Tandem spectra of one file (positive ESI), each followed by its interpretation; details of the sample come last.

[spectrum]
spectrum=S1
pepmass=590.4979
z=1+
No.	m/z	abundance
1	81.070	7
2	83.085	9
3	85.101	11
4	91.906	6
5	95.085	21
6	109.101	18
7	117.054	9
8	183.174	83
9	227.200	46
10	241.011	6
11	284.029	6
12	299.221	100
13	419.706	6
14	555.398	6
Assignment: Best ion formula, uncertain: C33H68NO7+. Eluted at 9.3 min.
Peak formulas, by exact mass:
81.070 = C6H9+
83.085 = C6H11+
85.101 = C6H13+
95.085 = C7H11+
109.101 = C8H13+
117.054 = C5H9O3+
183.174 = C12H23O+
227.200 = C14H27O2+
299.221 = C17H31O4+

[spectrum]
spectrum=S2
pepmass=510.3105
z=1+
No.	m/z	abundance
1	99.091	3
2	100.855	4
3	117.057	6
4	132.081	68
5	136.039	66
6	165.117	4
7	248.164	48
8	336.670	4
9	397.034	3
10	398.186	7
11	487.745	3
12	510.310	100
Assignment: Level 2: Cyasorb | C33H39N3O2 | [M+H]+ | CCCCCCCCOc1ccc(-c2nc(-c3ccc(C)cc3C)nc(-c3ccc(C)cc3C)n2)c(O)c1. Eluted at 9.3 min.
Peak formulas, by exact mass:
132.081 = C9H10N+
136.039 = C7H6NO2+
248.164 = C15H22NO2+
398.186 = C25H24N3O2+
510.310 = C33H40N3O2+ precursor

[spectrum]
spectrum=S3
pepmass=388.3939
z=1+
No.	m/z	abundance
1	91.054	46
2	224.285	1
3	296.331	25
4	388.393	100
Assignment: [M]+ of C27H50N: N-Benzyldimethylstearyl ammonium, CCCCCCCCCCCCCCCCCC[N+](C)(C)Cc1ccccc1, or an isomer much like it. Class: Benzene and substituted derivatives. Eluted at 9.7 min.
Candidates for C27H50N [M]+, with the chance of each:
0.48 N-Benzyldimethylstearyl ammonium, CCCCCCCCCCCCCCCCCC[N+](C)(C)Cc1ccccc1
0.52 not listed
Peak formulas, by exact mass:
91.054 = C7H7+
296.331 = C20H42N+ (loss of C7H8)
388.393 = C27H50N+ precursor

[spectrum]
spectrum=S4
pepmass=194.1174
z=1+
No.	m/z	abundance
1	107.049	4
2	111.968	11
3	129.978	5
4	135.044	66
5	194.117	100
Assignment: Composition C11H16NO2+; not identified further. Eluted at 9.7 min.
Candidates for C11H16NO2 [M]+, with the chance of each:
0.32 (4-carboxyphenyl)methyl-trimethylazanium, C[N+](C)(C)Cc1ccc(C(=O)O)cc1
0.68 not listed
Peak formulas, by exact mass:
107.049 = C7H7O+ (loss of C4H9NO)
135.044 = C8H7O2+ (loss of C3H9N)
194.117 = C11H16NO2+ precursor

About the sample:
Source given for the study: Homo sapiens
Acquired on: Q Exactive
Sample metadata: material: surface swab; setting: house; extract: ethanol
Dataset: Homechem LCMS data
Keywords: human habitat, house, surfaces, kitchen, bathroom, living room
